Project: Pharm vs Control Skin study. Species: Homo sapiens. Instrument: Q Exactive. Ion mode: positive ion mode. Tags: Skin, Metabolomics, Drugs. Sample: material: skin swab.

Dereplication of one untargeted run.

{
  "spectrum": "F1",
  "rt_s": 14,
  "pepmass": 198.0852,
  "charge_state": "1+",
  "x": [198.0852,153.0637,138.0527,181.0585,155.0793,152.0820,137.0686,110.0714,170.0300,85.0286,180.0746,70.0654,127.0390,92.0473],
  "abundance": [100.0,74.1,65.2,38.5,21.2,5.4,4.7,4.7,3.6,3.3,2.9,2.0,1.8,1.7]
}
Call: [M+Na]+, C6H13N3O3, N=C(O)NCCCC(N)C(=O)O, Citrulline [level 2].
Peak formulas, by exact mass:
198.0852 C6H13N3NaO3+ precursor
181.0585 C6H10N2NaO3+
180.0746 C6H11N3NaO2+
155.0793 C5H12N2NaO2+
153.0637 C5H10N2NaO2+
138.0527 C5H9NNaO2+
137.0686 C5H10N2NaO+
92.0473 C4H7NNa+

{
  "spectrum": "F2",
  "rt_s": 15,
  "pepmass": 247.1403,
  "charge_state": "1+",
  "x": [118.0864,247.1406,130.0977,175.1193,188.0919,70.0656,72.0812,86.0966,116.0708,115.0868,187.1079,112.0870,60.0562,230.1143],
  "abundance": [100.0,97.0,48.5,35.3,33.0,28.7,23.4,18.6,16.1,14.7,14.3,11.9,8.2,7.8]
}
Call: Ion C9H19N4O4+, likely [M+H]+ of C9H18N4O4; structure open.
Peak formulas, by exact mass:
247.1406 C9H19N4O4+ precursor
230.1143 C9H16N3O4+
188.0919 C8H14NO4+
187.1079 C8H15N2O3+
175.1193 C6H15N4O2+
130.0977 C5H12N3O+
118.0864 C5H12NO2+
116.0708 C5H10NO2+
115.0868 C5H11N2O+
112.0870 C5H10N3+
86.0966 C5H12N+
72.0812 C4H10N+
70.0656 C4H8N+
Ranked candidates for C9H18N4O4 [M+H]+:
CC(O)C(=O)NC(CCCNC(=N)N)C(=O)O (in silico): 0.13
something else: 0.87

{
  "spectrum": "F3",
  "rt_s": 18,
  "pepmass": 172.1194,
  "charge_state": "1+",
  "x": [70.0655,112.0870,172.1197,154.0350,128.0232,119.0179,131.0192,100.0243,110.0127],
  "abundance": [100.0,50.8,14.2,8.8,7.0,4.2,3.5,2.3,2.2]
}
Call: Ion formula C6H14N5O+; adduct and structure open.
Peak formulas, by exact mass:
172.1197 C6H14N5O+ precursor
112.0870 C5H10N3+
70.0655 C4H8N+

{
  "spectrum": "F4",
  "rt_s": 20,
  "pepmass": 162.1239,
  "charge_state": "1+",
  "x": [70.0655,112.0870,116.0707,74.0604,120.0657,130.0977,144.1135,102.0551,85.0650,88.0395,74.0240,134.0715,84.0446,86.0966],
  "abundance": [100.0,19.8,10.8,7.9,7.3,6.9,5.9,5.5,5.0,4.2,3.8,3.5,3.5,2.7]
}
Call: Ion C6H16N3O2+, likely [M+H]+ of C6H15N3O2; structure open.
Peak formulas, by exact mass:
144.1135 C6H14N3O+
130.0977 C5H12N3O+
116.0707 C5H10NO2+
112.0870 C5H10N3+
102.0551 C4H8NO2+
88.0395 C3H6NO2+
85.0650 C5H9O+
74.0604 C3H8NO+
70.0655 C4H8N+

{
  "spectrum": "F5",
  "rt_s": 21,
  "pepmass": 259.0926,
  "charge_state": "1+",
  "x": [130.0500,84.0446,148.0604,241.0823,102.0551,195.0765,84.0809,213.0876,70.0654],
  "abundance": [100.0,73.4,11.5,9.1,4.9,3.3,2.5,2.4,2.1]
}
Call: Ion formula C10H15N2O6+; adduct and structure open.
Peak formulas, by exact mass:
241.0823 C10H13N2O5+
148.0604 C5H10NO4+
130.0500 C5H8NO3+
102.0551 C4H8NO2+
84.0446 C4H6NO+

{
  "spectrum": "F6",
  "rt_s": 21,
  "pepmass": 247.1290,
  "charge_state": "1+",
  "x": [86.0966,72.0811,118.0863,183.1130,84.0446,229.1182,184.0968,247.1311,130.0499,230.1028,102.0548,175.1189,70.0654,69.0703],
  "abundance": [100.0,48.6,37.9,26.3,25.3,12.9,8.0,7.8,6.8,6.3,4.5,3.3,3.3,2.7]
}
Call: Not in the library, but it fragments like Pyroglutamylvaline (CC(C)C(NC(=O)C1CCC(=O)N1)C(=O)O) offset by +18.0106 = +H2O. That gives C10H19N2O5+. The link is tentative.
Peak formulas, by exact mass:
247.1311 C10H19N2O5+ precursor
229.1182 C10H17N2O4+
183.1130 C9H15N2O2+
118.0863 C5H12NO2+
102.0548 C4H8NO2+
86.0966 C5H12N+
84.0446 C4H6NO+
72.0811 C4H10N+
70.0654 C4H8N+
69.0703 C5H9+

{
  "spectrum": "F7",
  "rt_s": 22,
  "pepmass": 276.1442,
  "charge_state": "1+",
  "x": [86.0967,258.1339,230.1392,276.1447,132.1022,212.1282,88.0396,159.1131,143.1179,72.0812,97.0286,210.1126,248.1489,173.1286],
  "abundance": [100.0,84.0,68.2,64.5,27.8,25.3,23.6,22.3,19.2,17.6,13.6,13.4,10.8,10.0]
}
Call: Ion formula probably C12H22NO6+.
Peak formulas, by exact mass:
276.1447 C12H22NO6+ precursor
258.1339 C12H20NO5+
248.1489 C11H22NO5+
230.1392 C11H20NO4+
212.1282 C11H18NO3+
210.1126 C11H16NO3+
132.1022 C6H14NO2+
97.0286 C5H5O2+
88.0396 C3H6NO2+
86.0967 C5H12N+
72.0812 C4H10N+

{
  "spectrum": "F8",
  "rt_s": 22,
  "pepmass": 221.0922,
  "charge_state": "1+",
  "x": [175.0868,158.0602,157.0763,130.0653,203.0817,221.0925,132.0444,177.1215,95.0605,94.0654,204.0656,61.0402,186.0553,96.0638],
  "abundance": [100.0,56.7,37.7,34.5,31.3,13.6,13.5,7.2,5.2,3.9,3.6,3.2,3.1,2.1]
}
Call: Ion formula C11H13N2O3+; adduct and structure open.
Peak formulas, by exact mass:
221.0925 C11H13N2O3+ precursor
203.0817 C11H11N2O2+
175.0868 C10H11N2O+
158.0602 C10H8NO+
157.0763 C10H9N2+
132.0444 C8H6NO+
130.0653 C9H8N+
95.0605 C5H7N2+

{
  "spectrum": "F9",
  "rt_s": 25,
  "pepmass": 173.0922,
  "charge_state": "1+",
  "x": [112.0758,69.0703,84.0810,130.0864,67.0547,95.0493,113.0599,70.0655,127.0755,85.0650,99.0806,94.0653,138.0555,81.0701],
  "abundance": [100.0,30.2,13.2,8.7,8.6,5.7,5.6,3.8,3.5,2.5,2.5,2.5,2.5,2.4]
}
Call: Ion C7H13N2O3+, likely [M+H]+ of C7H12N2O3; structure open.
Peak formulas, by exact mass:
130.0864 C6H12NO2+
113.0599 C6H9O2+
112.0758 C6H10NO+
95.0493 C6H7O+
84.0810 C5H10N+
69.0703 C5H9+
67.0547 C5H7+

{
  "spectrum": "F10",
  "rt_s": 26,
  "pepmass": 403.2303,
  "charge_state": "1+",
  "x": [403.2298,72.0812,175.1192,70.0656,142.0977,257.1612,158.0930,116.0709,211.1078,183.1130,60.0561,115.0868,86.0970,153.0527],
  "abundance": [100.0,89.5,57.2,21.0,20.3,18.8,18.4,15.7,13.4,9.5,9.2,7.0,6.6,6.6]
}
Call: Ion C16H31N6O6+, likely [M+H]+ of C16H30N6O6; structure open.
Peak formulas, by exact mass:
403.2298 C16H31N6O6+ precursor
257.1612 C11H21N4O3+
211.1078 C10H15N2O3+
183.1130 C9H15N2O2+
175.1192 C6H15N4O2+
158.0930 C6H12N3O2+
142.0977 C6H12N3O+
116.0709 C5H10NO2+
115.0868 C5H11N2O+
86.0970 C5H12N+
72.0812 C4H10N+
70.0656 C4H8N+

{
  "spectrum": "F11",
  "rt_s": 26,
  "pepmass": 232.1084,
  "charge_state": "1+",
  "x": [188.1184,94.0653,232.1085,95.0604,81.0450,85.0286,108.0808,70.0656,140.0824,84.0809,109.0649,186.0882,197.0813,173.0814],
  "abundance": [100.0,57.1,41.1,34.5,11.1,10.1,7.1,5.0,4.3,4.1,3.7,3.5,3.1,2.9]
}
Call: Ion formula C12H14N3O2+; adduct and structure open.
Peak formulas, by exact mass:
232.1085 C12H14N3O2+ precursor
188.1184 C11H14N3+
140.0824 C6H10N3O+
108.0808 C7H10N+
95.0604 C5H7N2+
94.0653 C6H8N+
85.0286 C4H5O2+
84.0809 C5H10N+
81.0450 C4H5N2+
70.0656 C4H8N+

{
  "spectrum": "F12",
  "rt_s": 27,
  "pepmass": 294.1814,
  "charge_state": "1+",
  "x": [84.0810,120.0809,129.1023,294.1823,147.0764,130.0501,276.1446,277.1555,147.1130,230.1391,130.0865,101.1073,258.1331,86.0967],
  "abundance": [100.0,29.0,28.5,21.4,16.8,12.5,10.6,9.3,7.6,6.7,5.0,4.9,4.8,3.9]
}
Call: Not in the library, but it fragments like a known compound (NCCCCC(NC(=O)Cc1ccccc1)C(=O)O) offset by +29.0265 = +CH3N. Ion C15H24N3O3+, neutral C15H23N3O3. The link is tentative.
Peak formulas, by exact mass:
294.1823 C15H24N3O3+ precursor
277.1555 C15H21N2O3+
147.1130 C6H15N2O2+
130.0865 C6H12NO2+
129.1023 C6H13N2O+
120.0809 C8H10N+
101.1073 C5H13N2+
84.0810 C5H10N+

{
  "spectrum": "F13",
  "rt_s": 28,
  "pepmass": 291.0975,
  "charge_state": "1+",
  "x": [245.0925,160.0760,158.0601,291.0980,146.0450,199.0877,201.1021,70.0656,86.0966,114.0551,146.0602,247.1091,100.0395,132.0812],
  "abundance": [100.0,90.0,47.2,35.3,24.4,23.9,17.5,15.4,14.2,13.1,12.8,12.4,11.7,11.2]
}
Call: Ion C14H15N2O5+, likely [M+H]+ of C14H14N2O5; structure open.
Peak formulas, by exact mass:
291.0980 C14H15N2O5+ precursor
245.0925 C13H13N2O3+
201.1021 C12H13N2O+
199.0877 C12H11N2O+
160.0760 C10H10NO+
158.0601 C10H8NO+
146.0602 C9H8NO+
146.0450 C5H8NO4+
132.0812 C9H10N+
114.0551 C5H8NO2+
100.0395 C4H6NO2+
70.0656 C4H8N+
Ranked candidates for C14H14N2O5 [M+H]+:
CC1(C(=O)O)NC(C(=O)O)CC12C(=O)Nc1ccccc12 (in silico): 0.13
something else: 0.87

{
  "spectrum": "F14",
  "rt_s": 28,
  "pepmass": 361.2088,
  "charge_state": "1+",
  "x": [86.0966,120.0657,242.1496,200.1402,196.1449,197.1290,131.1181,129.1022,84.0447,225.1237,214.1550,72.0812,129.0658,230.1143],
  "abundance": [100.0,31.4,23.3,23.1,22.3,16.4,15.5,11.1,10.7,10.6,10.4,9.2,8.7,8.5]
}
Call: Ion C15H29N4O6+, likely [M+H]+ of C15H28N4O6; structure open.
Peak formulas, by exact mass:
242.1496 C11H20N3O3+
230.1143 C9H16N3O4+
225.1237 C11H17N2O3+
214.1550 C10H20N3O2+
200.1402 C9H18N3O2+
197.1290 C10H17N2O2+
196.1449 C10H18N3O+
131.1181 C6H15N2O+
129.1022 C6H13N2O+
129.0658 C5H9N2O2+
120.0657 C4H10NO3+
86.0966 C5H12N+
84.0447 C4H6NO+
72.0812 C4H10N+

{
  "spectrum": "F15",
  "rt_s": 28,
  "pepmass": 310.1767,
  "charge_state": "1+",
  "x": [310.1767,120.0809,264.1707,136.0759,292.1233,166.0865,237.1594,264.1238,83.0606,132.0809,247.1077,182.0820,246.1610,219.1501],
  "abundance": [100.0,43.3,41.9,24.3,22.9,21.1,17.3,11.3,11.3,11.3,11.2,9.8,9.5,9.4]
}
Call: Ion formula probably C15H24N3O4+. Class: Carboxylic acids and derivatives.
Peak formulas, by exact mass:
310.1767 C15H24N3O4+ precursor
264.1707 C14H22N3O2+
264.1238 C14H18NO4+
247.1077 C13H15N2O3+
246.1610 C14H20N3O+
237.1594 C13H21N2O2+
219.1501 C13H19N2O+
182.0820 C9H12NO3+
166.0865 C9H12NO2+
136.0759 C8H10NO+
132.0809 C9H10N+
120.0809 C8H10N+
83.0606 C4H7N2+

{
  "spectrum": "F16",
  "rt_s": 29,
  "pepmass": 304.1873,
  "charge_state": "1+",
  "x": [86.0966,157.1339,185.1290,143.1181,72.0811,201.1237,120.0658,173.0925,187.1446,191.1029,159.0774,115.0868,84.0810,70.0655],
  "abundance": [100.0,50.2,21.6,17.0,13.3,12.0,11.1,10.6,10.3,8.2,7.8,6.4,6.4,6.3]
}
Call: Ion C13H26N3O5+, likely [M+H]+ of C13H25N3O5; structure open. Class: Polypeptides.
Peak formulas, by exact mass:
201.1237 C9H17N2O3+
191.1029 C7H15N2O4+
187.1446 C9H19N2O2+
185.1290 C9H17N2O2+
173.0925 C7H13N2O3+
159.0774 C6H11N2O3+
157.1339 C8H17N2O+
143.1181 C7H15N2O+
120.0658 C4H10NO3+
115.0868 C5H11N2O+
86.0966 C5H12N+
84.0810 C5H10N+
72.0811 C4H10N+
70.0655 C4H8N+
Ranked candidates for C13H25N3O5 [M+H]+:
Ile-Ala-Thr, CCC(C)C(N)C(=O)NC(C)C(=O)NC(C(=O)O)C(C)O: 0.24
Leu-Ala-Thr, CC(C)CC(N)C(=O)NC(C)C(=O)NC(C(=O)O)C(C)O: 0.06
something else: 0.70

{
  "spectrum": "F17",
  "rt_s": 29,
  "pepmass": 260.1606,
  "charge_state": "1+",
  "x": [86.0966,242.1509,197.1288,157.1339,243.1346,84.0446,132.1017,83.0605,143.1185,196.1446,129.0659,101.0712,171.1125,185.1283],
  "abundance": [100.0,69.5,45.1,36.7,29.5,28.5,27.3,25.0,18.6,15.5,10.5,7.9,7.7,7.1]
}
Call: Ion C11H22N3O4+, likely [M+H]+ of C11H21N3O4; structure open.
Peak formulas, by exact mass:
243.1346 C11H19N2O4+
242.1509 C11H20N3O3+
197.1288 C10H17N2O2+
196.1446 C10H18N3O+
185.1283 C9H17N2O2+
171.1125 C8H15N2O2+
157.1339 C8H17N2O+
143.1185 C7H15N2O+
132.1017 C6H14NO2+
129.0659 C5H9N2O2+
101.0712 C4H9N2O+
86.0966 C5H12N+
84.0446 C4H6NO+
83.0605 C4H7N2+
Ranked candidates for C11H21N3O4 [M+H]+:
Gln-Ile, CCC(C)C(NC(=O)C(N)CCC(N)=O)C(=O)O: 0.10
Gln-Leu, CC(C)CC(NC(=O)C(N)CCC(N)=O)C(=O)O: 0.06
something else: 0.84

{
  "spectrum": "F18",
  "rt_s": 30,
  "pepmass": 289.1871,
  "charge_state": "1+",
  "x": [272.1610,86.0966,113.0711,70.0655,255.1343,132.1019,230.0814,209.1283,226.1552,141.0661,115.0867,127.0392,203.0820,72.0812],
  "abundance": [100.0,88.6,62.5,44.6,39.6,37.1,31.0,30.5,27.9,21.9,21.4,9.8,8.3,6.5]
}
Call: Ion C12H25N4O4+, likely [M+H]+ of C12H24N4O4; structure open. Class: Carboxylic acids and derivatives.
Peak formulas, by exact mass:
272.1610 C12H22N3O4+
226.1552 C11H20N3O2+
209.1283 C11H17N2O2+
141.0661 C6H9N2O2+
132.1019 C6H14NO2+
127.0392 C6H7O3+
115.0867 C5H11N2O+
113.0711 C5H9N2O+
86.0966 C5H12N+
72.0812 C4H10N+
70.0655 C4H8N+
Ranked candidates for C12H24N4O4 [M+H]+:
CCC(C)C(NC(=O)C(N)CCCNC(N)=O)C(=O)O (in silico): 0.08
CC(C)CC(NC(=O)C(N)CCCNC(N)=O)C(=O)O (in silico): 0.05
something else: 0.87

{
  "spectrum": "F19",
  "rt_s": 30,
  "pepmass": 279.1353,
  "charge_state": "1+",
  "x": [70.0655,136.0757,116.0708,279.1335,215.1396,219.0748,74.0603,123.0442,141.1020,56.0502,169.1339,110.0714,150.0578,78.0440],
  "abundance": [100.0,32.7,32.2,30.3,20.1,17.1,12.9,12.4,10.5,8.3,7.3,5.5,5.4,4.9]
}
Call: Ion C14H19N2O4+, likely [M+H]+ of C14H18N2O4; structure open.
Peak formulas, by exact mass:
279.1335 C14H19N2O4+ precursor
141.1020 C7H13N2O+
136.0757 C8H10NO+
123.0442 C7H7O2+
116.0708 C5H10NO2+
74.0603 C3H8NO+
70.0655 C4H8N+
56.0502 C3H6N+
Ranked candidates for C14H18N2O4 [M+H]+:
tyrosyl-proline, NC(Cc1ccc(O)cc1)C(=O)N1CCCC1C(=O)O: 0.30
prolyltyrosine, O=C(O)C(Cc1ccc(O)cc1)NC(=O)C1CCCN1: 0.12
something else: 0.58

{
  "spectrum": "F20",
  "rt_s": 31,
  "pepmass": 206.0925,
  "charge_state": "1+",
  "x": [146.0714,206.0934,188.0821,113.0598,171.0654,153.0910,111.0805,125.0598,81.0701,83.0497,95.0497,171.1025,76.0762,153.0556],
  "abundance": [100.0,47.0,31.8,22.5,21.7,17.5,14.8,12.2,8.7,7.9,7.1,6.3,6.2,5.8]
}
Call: Ion C10H12N3O2+, likely [M+H]+ of C10H11N3O2; structure open.
Peak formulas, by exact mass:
206.0934 C10H12N3O2+ precursor
188.0821 C10H10N3O+
146.0714 C8H8N3+
125.0598 C7H9O2+
113.0598 C6H9O2+
111.0805 C7H11O+
95.0497 C6H7O+
83.0497 C5H7O+
81.0701 C6H9+

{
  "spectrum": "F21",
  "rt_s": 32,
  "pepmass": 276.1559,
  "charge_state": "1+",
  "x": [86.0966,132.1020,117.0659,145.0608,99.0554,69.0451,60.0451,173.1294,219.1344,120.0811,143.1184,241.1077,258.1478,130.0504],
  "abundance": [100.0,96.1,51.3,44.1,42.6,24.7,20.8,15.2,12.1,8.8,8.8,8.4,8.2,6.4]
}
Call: Ion C11H22N3O5+, likely [M+H]+ of C11H21N3O5; structure open. Class: Carboxylic acids and derivatives.
Peak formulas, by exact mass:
219.1344 C9H19N2O4+
173.1294 C8H17N2O2+
145.0608 C5H9N2O3+
143.1184 C7H15N2O+
132.1020 C6H14NO2+
130.0504 C5H8NO3+
120.0811 C8H10N+
117.0659 C4H9N2O2+
99.0554 C4H7N2O+
86.0966 C5H12N+
69.0451 C3H5N2+
60.0451 C2H6NO+
Ranked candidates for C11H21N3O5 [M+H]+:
Gly-Ser-Leu, CC(C)CC(NC(=O)C(CO)NC(=O)CN)C(=O)O: 0.41
Gly-Ser-Ile, CCC(C)C(NC(=O)C(CO)NC(=O)CN)C(=O)O: 0.06
something else: 0.53

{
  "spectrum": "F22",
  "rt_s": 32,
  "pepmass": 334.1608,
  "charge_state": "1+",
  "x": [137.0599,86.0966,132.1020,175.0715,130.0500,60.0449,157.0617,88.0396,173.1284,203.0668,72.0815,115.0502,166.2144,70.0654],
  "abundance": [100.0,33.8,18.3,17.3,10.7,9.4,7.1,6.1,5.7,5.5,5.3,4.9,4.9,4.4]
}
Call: Ion C13H24N3O7+, likely [M+H]+ of C13H23N3O7; structure open.
Peak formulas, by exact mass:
203.0668 C7H11N2O5+
175.0715 C6H11N2O4+
173.1284 C8H17N2O2+
157.0617 C6H9N2O3+
137.0599 C8H9O2+
132.1020 C6H14NO2+
130.0500 C5H8NO3+
115.0502 C4H7N2O2+
88.0396 C3H6NO2+
86.0966 C5H12N+
72.0815 C4H10N+
70.0654 C4H8N+
60.0449 C2H6NO+

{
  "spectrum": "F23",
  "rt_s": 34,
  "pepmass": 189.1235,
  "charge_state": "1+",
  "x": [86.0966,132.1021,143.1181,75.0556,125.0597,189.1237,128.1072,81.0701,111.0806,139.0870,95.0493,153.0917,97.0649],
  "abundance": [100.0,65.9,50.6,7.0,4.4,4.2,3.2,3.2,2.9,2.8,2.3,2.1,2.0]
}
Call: Ion C8H17N2O3+, likely [M+H]+ of C8H16N2O3; structure open.
Peak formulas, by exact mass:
189.1237 C8H17N2O3+ precursor
143.1181 C7H15N2O+
132.1021 C6H14NO2+
125.0597 C7H9O2+
86.0966 C5H12N+
75.0556 C2H7N2O+
Ranked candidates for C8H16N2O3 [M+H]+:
Gly-Ile, CCC(C)C(NC(=O)CN)C(=O)O: 0.15
Gly-Leu, CC(C)CC(NC(=O)CN)C(=O)O: 0.12
something else: 0.73

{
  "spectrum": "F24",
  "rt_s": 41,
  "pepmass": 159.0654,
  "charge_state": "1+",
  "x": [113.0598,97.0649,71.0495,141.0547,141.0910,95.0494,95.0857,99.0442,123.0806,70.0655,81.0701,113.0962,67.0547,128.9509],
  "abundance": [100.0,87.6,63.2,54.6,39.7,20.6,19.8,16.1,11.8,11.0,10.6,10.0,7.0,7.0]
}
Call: Formula only (level 4): ion C7H11O4+; adduct uncertain.
Peak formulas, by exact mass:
141.0547 C7H9O3+
113.0598 C6H9O2+
99.0442 C5H7O2+
97.0649 C6H9O+
95.0494 C6H7O+
81.0701 C6H9+
71.0495 C4H7O+
67.0547 C5H7+

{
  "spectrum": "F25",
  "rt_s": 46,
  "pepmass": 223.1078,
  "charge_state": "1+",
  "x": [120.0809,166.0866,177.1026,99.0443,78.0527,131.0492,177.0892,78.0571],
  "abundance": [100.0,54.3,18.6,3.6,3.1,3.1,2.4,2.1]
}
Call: [M+H]+ of C11H14N2O3: Glycyl-phenylalanine, NCC(=O)NC(Cc1ccccc1)C(=O)O, or an isomer much like it.
Peak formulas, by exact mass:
177.1026 C10H13N2O+
166.0866 C9H12NO2+
120.0809 C8H10N+
Ranked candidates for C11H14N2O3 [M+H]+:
Glycyl-phenylalanine, NCC(=O)NC(Cc1ccccc1)C(=O)O: 0.93
something else: 0.07

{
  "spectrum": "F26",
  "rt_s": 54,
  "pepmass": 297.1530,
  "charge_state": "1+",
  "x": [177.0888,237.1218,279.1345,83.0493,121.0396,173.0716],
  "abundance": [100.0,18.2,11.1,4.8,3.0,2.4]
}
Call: Unknown.

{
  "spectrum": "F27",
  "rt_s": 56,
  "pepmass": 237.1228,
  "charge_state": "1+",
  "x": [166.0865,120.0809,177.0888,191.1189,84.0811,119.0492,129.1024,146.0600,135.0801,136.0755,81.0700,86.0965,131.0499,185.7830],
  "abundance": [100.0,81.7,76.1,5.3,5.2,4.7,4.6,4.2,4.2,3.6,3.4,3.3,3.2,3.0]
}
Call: Ion formula C12H17N2O3+; adduct and structure open. Possibly an in-source product of F26.
Peak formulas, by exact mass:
191.1189 C11H15N2O+
166.0865 C9H12NO2+
146.0600 C9H8NO+
135.0801 C9H11O+
129.1024 C6H13N2O+
120.0809 C8H10N+
119.0492 C8H7O+
84.0811 C5H10N+

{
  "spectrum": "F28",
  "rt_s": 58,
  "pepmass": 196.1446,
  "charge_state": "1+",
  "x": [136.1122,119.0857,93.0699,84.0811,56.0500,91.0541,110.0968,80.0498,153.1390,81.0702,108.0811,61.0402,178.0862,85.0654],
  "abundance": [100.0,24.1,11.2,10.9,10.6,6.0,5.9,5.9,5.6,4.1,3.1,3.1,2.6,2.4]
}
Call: Ion formula C10H18N3O+; adduct and structure open.
Peak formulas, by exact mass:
153.1390 C9H17N2+
136.1122 C9H14N+
119.0857 C9H11+
110.0968 C7H12N+
93.0699 C7H9+
91.0541 C7H7+
84.0811 C5H10N+
81.0702 C6H9+
80.0498 C5H6N+
56.0500 C3H6N+

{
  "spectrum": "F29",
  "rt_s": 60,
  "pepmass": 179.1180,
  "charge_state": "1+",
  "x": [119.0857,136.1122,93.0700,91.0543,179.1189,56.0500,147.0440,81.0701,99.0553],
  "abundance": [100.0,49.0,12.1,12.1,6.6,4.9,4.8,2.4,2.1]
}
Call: Ion formula C10H15N2O+; adduct and structure open.
Peak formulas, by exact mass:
179.1189 C10H15N2O+ precursor
136.1122 C9H14N+
119.0857 C9H11+
93.0700 C7H9+
91.0543 C7H7+
56.0500 C3H6N+

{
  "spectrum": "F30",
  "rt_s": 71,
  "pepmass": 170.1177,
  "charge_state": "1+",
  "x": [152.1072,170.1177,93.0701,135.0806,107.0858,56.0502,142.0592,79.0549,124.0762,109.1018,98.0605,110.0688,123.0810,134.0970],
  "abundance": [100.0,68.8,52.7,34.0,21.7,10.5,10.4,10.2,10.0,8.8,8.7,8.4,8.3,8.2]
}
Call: Level 3: related to the [M+H]+ ion of a known compound, NCC1(CC(=O)O)CC2CCC2C1, with -CH2 (-14.0157 Da). Likely C9H15NO2, observed as [M+H]+. The formula is firmer than the structure.
Peak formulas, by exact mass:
170.1177 C9H16NO2+ precursor
152.1072 C9H14NO+
135.0806 C9H11O+
134.0970 C9H12N+
107.0858 C8H11+
93.0701 C7H9+
79.0549 C6H7+
